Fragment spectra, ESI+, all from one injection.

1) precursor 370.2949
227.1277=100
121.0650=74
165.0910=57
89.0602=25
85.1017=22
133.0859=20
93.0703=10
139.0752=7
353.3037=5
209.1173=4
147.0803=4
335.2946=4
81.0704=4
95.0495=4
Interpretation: C21H40NO4+; most likely C21H36O4 as [M+NH4]+. No structure assigned. Elutes at 10.6 min.
Candidates for C21H36O4 [M+NH4]+, with the chance of each: CCCCCCC(C)(C)c1ccc(OCCOCCOCCO)cc1 29%; not listed 71%
Peaks: m/z 81.0704 C6H9+; m/z 85.1017 C6H13+; m/z 93.0703 C7H9+; m/z 95.0495 C6H7O+; m/z 121.0650 C8H9O+; m/z 139.0752 C8H11O2+; m/z 147.0803 C10H11O+; m/z 165.0910 C10H13O2+; m/z 227.1277 C12H19O4+

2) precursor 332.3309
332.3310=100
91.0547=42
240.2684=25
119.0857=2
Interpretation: [M]+ of C23H42N: Benzyl-dimethyl-tetradecylammonium, CCCCCCCCCCCCCC[N+](C)(C)Cc1ccccc1, or an isomer much like it. Elutes at 10.6 min.
Candidates for C23H42N [M]+, with the chance of each: Benzyl-dimethyl-tetradecylammonium, CCCCCCCCCCCCCC[N+](C)(C)Cc1ccccc1 98%; not listed 2%
Peaks: m/z 91.0547 C7H7+; m/z 119.0857 C9H11+; m/z 240.2684 C16H34N+ (loss of C7H8); m/z 332.3310 precursor

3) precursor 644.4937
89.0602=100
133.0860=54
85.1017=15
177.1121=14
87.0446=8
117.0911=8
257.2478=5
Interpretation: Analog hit: Polidocanol | CCCCCCCCCCCCOCCOCCOCCOCCOCCOCCOCCOCCOCCO | [M+NH4]+ | delta +44.0262 | +C2H4O. 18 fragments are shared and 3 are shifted. That gives C32H66O11 ([M+NH4]+). The formula is firmer than the structure. Elutes at 10.7 min.
Peaks: m/z 85.1017 C6H13+; m/z 87.0446 C4H7O2+; m/z 89.0602 C4H9O2+; m/z 117.0911 C6H13O2+; m/z 133.0860 C6H13O3+; m/z 177.1121 C8H17O4+; m/z 257.2478 C16H33O2+

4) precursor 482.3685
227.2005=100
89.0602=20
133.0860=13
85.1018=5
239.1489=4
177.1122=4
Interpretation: C24H52NO8+; most likely C24H48O8 as [M+NH4]+. No structure assigned. Elutes at 10.8 min.
Candidates for C24H48O8 [M+NH4]+, with the chance of each: CCCCCCCCCCCC(=O)OCCOCCOCCOCCOCCOCCO 47%; not listed 53%
Peaks: m/z 85.1018 C6H13+; m/z 89.0602 C4H9O2+; m/z 133.0860 C6H13O3+; m/z 177.1122 C8H17O4+; m/z 227.2005 C14H27O2+; m/z 239.1489 C10H23O6+

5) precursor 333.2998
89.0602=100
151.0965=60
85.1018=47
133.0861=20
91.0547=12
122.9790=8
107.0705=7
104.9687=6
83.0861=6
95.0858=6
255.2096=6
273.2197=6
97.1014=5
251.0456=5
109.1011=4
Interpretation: The ion is C19H41O4+. Elutes at 10.9 min.
Peaks: m/z 83.0861 C6H11+; m/z 85.1018 C6H13+; m/z 91.0547 C7H7+; m/z 95.0858 C7H11+; m/z 97.1014 C7H13+; m/z 107.0705 C4H11O3+; m/z 109.1011 C8H13+; m/z 151.0965 C6H15O4+

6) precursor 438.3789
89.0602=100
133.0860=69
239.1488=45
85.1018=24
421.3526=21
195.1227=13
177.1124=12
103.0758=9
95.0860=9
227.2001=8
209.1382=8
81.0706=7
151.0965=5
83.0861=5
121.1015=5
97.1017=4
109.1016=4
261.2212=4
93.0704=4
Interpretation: C23H52NO6+; most likely C23H48O6 as [M+NH4]+. No structure assigned. Likely class: Organooxygen compounds. Elutes at 10.9 min.
Candidates for C23H48O6 [M+NH4]+, with the chance of each: 2-[2-[2-[2-(2-tridecoxyethoxy)ethoxy]ethoxy]ethoxy]ethanol, CCCCCCCCCCCCCOCCOCCOCCOCCOCCO 30%; not listed 70%
Peaks: m/z 81.0706 C6H9+; m/z 83.0861 C6H11+; m/z 85.1018 C6H13+; m/z 93.0704 C7H9+; m/z 95.0860 C7H11+; m/z 97.1017 C7H13+; m/z 103.0758 C5H11O2+; m/z 109.1016 C8H13+; m/z 121.1015 C9H13+; m/z 151.0965 C6H15O4+; m/z 195.1227 C8H19O5+; m/z 209.1382 C9H21O5+; m/z 239.1488 C10H23O6+; m/z 421.3526 C23H49O6+ (loss of NH3)

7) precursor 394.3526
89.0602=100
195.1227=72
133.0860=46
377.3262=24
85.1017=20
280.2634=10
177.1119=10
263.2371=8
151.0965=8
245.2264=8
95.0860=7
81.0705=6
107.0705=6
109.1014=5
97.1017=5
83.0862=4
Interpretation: C21H48NO5+; most likely C21H44O5 as [M+NH4]+. No structure assigned. Elutes at 11.0 min.
Candidates for C21H44O5 [M+NH4]+, with the chance of each: 2-[2-[2-(2-tridecoxyethoxy)ethoxy]ethoxy]ethanol, CCCCCCCCCCCCCOCCOCCOCCOCCO 13%; 2-[2-[2-(2-tridecan-7-yloxyethoxy)ethoxy]ethoxy]ethanol, CCCCCCC(CCCCCC)OCCOCCOCCOCCO 6%; CCCCCCCCCCCC(C)OCCOCCOCCOCCO (in silico) 4%; not listed 77%
Peaks: m/z 81.0705 C6H9+; m/z 83.0862 C6H11+; m/z 85.1017 C6H13+; m/z 95.0860 C7H11+; m/z 97.1017 C7H13+; m/z 107.0705 C4H11O3+; m/z 109.1014 C8H13+; m/z 151.0965 C6H15O4+; m/z 195.1227 C8H19O5+; m/z 263.2371 C18H31O+; m/z 280.2634 C18H34NO+; m/z 377.3262 C21H45O5+ (loss of NH3)

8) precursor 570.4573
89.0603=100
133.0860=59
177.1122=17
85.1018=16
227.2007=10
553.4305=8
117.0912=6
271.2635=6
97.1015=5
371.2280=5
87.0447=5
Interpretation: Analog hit: Polidocanol | CCCCCCCCCCCCOCCOCCOCCOCCOCCOCCOCCOCCOCCO | [M+NH4]+ | delta -30.0106 | -CH2O. 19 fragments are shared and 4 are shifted. Ion C29H64NO9+, neutral C29H60O9. Treat the relationship as a lead only. Elutes at 11.0 min.
Peaks: m/z 85.1018 C6H13+; m/z 87.0447 C4H7O2+; m/z 89.0603 C4H9O2+; m/z 97.1015 C7H13+; m/z 117.0912 C6H13O2+; m/z 133.0860 C6H13O3+; m/z 177.1122 C8H17O4+; m/z 271.2635 C17H35O2+; m/z 371.2280 C16H35O9+

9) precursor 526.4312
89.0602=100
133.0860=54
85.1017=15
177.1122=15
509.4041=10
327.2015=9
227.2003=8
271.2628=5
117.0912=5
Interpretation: C27H60NO8+; most likely C27H56O8 as [M+NH4]+. No structure assigned. Likely class: Organooxygen compounds. Elutes at 11.0 min.
Candidates for C27H56O8 [M+NH4]+, with the chance of each: CCCCCCCCCCCCCOCCOCCOCCOCCOCCOCCOCCO 19%; CCCCCCCCCCCC(C)OCCOCCOCCOCCOCCOCCOCCO (in silico) 10%; not listed 71%
Peaks: m/z 85.1017 C6H13+; m/z 117.0912 C6H13O2+; m/z 227.2003 C14H27O2+; m/z 327.2015 C14H31O8+

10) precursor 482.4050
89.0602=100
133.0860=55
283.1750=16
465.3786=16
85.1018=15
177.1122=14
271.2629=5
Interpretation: C25H56NO7+; most likely C25H52O7 as [M+NH4]+. No structure assigned. Elutes at 11.0 min.
Candidates for C25H52O7 [M+NH4]+, with the chance of each: CCCCCCCCCCCCCOCCOCCOCCOCCOCCOCCO 30%; CC(C)CCCCCCCCCCOCCOCCOCCOCCOCCOCCO 9%; not listed 61%
Peaks: m/z 85.1018 C6H13+; m/z 283.1750 C12H27O7+; m/z 465.3786 C25H53O7+ (loss of NH3)

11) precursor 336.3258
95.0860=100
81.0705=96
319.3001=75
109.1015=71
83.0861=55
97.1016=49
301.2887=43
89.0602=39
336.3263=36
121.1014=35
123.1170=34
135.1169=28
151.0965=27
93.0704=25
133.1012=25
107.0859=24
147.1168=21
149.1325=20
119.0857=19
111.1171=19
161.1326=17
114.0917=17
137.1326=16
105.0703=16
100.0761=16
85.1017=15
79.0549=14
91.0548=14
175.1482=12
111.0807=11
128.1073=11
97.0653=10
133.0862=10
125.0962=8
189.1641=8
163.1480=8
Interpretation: C22H42NO+; most likely C22H41NO as [M+H]+. No structure assigned. Elutes at 11.1 min.
Peaks: m/z 79.0549 C6H7+; m/z 81.0705 C6H9+; m/z 83.0861 C6H11+; m/z 85.1017 C6H13+; m/z 91.0548 C7H7+; m/z 93.0704 C7H9+; m/z 95.0860 C7H11+; m/z 97.0653 C6H9O+; m/z 97.1016 C7H13+; m/z 100.0761 C5H10NO+; m/z 105.0703 C8H9+; m/z 107.0859 C8H11+; m/z 109.1015 C8H13+; m/z 111.0807 C7H11O+; m/z 111.1171 C8H15+; m/z 114.0917 C6H12NO+; m/z 119.0857 C9H11+; m/z 121.1014 C9H13+; m/z 123.1170 C9H15+; m/z 125.0962 C8H13O+; m/z 128.1073 C7H14NO+; m/z 133.1012 C10H13+; m/z 135.1169 C10H15+; m/z 137.1326 C10H17+; m/z 147.1168 C11H15+; m/z 149.1325 C11H17+; m/z 161.1326 C12H17+; m/z 163.1480 C12H19+; m/z 175.1482 C13H19+; m/z 319.3001 C22H39O+ (loss of NH3); m/z 336.3263 precursor

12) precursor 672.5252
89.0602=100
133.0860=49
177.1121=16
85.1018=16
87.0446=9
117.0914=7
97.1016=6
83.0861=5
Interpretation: C34H74NO11+; most likely C34H70O11 as [M+NH4]+. No structure assigned. Elutes at 11.2 min.
Candidates for C34H70O11 [M+NH4]+, with the chance of each: CCCCCCCCCCCCCCOCCOCCOCCOCCOCCOCCOCCOCCOCCOCCO 50%; not listed 50%
Peaks: m/z 83.0861 C6H11+; m/z 85.1018 C6H13+; m/z 87.0446 C4H7O2+; m/z 89.0602 C4H9O2+; m/z 97.1016 C7H13+; m/z 117.0914 C6H13O2+; m/z 133.0860 C6H13O3+; m/z 177.1121 C8H17O4+

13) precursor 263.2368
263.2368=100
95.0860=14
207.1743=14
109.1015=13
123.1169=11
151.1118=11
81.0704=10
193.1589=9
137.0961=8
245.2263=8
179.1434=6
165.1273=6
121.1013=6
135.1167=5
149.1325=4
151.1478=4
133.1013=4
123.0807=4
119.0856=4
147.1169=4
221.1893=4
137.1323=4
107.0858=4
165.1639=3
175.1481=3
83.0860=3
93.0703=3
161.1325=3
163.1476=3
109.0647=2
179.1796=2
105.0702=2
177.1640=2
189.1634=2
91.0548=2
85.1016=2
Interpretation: The ion is C18H31O+. Elutes at 11.2 min.
Peaks: m/z 81.0704 C6H9+; m/z 83.0860 C6H11+; m/z 85.1016 C6H13+; m/z 91.0548 C7H7+; m/z 93.0703 C7H9+; m/z 95.0860 C7H11+; m/z 105.0702 C8H9+; m/z 107.0858 C8H11+; m/z 109.0647 C7H9O+; m/z 109.1015 C8H13+; m/z 119.0856 C9H11+; m/z 121.1013 C9H13+; m/z 123.0807 C8H11O+; m/z 123.1169 C9H15+; m/z 133.1013 C10H13+; m/z 135.1167 C10H15+; m/z 137.0961 C9H13O+; m/z 137.1323 C10H17+; m/z 147.1169 C11H15+; m/z 149.1325 C11H17+; m/z 151.1118 C10H15O+; m/z 151.1478 C11H19+; m/z 161.1325 C12H17+; m/z 165.1273 C11H17O+ (loss of C7H14); m/z 165.1639 C12H21+ (loss of C6H10O); m/z 175.1481 C13H19+ (loss of C5H12O); m/z 177.1640 C13H21+ (loss of C5H10O); m/z 179.1434 C12H19O+ (loss of C6H12); m/z 179.1796 C13H23+ (loss of C5H8O); m/z 189.1634 C14H21+ (loss of C4H10O); m/z 193.1589 C13H21O+ (loss of C5H10); m/z 207.1743 C14H23O+ (loss of C4H8); m/z 245.2263 C18H29+ (loss of H2O); m/z 263.2368 precursor

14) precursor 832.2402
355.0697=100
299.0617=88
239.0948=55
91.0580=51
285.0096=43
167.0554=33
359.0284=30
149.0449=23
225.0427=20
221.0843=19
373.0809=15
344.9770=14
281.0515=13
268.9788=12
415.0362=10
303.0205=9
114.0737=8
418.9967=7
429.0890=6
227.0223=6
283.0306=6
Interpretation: No annotation. Elutes at 11.4 min.

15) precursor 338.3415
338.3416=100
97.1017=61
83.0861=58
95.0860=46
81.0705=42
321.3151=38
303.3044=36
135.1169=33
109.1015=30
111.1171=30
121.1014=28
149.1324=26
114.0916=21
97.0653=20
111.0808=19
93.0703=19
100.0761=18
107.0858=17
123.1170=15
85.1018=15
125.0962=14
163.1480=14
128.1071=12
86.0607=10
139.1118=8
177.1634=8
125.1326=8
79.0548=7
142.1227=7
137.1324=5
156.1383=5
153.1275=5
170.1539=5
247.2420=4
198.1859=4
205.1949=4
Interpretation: The ion is C22H44NO+. Elutes at 11.4 min.
Peaks: m/z 79.0548 C6H7+; m/z 81.0705 C6H9+; m/z 83.0861 C6H11+; m/z 85.1018 C6H13+; m/z 86.0607 C4H8NO+; m/z 93.0703 C7H9+; m/z 95.0860 C7H11+; m/z 97.0653 C6H9O+; m/z 97.1017 C7H13+; m/z 100.0761 C5H10NO+; m/z 107.0858 C8H11+; m/z 109.1015 C8H13+; m/z 111.0808 C7H11O+; m/z 111.1171 C8H15+; m/z 114.0916 C6H12NO+; m/z 121.1014 C9H13+; m/z 123.1170 C9H15+; m/z 125.0962 C8H13O+; m/z 125.1326 C9H17+; m/z 128.1071 C7H14NO+; m/z 135.1169 C10H15+; m/z 137.1324 C10H17+; m/z 139.1118 C9H15O+; m/z 142.1227 C8H16NO+; m/z 149.1324 C11H17+; m/z 153.1275 C10H17O+; m/z 156.1383 C9H18NO+; m/z 163.1480 C12H19+; m/z 170.1539 C10H20NO+; m/z 177.1634 C13H21+; m/z 198.1859 C12H24NO+; m/z 321.3151 C22H41O+ (loss of NH3); m/z 338.3416 precursor

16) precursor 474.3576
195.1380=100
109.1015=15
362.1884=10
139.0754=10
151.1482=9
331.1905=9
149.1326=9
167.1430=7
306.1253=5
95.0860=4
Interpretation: Tentative composition C29H48NO4+. Elutes at 11.4 min.
Peaks: m/z 95.0860 C7H11+; m/z 109.1015 C8H13+; m/z 139.0754 C8H11O2+; m/z 149.1326 C11H17+; m/z 151.1482 C11H19+; m/z 167.1430 C11H19O+; m/z 195.1380 C12H19O2+; m/z 331.1905 C20H27O4+

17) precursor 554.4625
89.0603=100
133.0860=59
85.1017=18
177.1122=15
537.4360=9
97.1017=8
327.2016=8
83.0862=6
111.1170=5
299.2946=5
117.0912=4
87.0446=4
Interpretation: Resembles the [M+NH4]+ spectrum of Polidocanol (CCCCCCCCCCCCOCCOCCOCCOCCOCCOCCOCCOCCOCCO, m/z 600.4681); the precursor differs by -CH2O2. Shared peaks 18, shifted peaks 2. So [M+NH4]+ of C29H60O8. The link is tentative. Elutes at 11.4 min.
Peaks: m/z 83.0862 C6H11+; m/z 85.1017 C6H13+; m/z 87.0446 C4H7O2+; m/z 97.1017 C7H13+; m/z 111.1170 C8H15+; m/z 117.0912 C6H13O2+; m/z 327.2016 C14H31O8+; m/z 537.4360 C29H61O8+ (loss of NH3)

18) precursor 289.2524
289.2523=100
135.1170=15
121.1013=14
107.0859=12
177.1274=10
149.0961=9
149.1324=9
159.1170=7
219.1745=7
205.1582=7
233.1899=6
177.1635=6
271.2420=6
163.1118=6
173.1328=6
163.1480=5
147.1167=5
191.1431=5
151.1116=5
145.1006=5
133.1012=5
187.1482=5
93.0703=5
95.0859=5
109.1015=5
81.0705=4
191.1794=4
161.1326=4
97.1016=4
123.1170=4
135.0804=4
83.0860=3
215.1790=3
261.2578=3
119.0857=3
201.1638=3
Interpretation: The ion is C20H33O+. Elutes at 11.4 min.
Peaks: m/z 81.0705 C6H9+; m/z 83.0860 C6H11+; m/z 93.0703 C7H9+; m/z 95.0859 C7H11+; m/z 97.1016 C7H13+; m/z 107.0859 C8H11+; m/z 109.1015 C8H13+; m/z 119.0857 C9H11+; m/z 121.1013 C9H13+; m/z 123.1170 C9H15+; m/z 133.1012 C10H13+; m/z 135.0804 C9H11O+; m/z 135.1170 C10H15+; m/z 147.1167 C11H15+; m/z 149.0961 C10H13O+; m/z 149.1324 C11H17+; m/z 151.1116 C10H15O+; m/z 159.1170 C12H15+; m/z 161.1326 C12H17+; m/z 163.1118 C11H15O+; m/z 163.1480 C12H19+; m/z 173.1328 C13H17+; m/z 177.1274 C12H17O+; m/z 177.1635 C13H21+; m/z 187.1482 C14H19+; m/z 191.1431 C13H19O+ (loss of C7H14); m/z 191.1794 C14H23+ (loss of C6H10O); m/z 201.1638 C15H21+ (loss of C5H12O); m/z 219.1745 C15H23O+ (loss of C5H10); m/z 233.1899 C16H25O+ (loss of C4H8); m/z 261.2578 C19H33+ (loss of CO); m/z 271.2420 C20H31+ (loss of H2O); m/z 289.2523 precursor

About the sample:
Mass spectrometer: Q Exactive
Study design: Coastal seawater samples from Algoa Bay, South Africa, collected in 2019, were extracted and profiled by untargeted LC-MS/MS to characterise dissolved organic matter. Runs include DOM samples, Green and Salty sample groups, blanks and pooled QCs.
Run type: blank
Dataset: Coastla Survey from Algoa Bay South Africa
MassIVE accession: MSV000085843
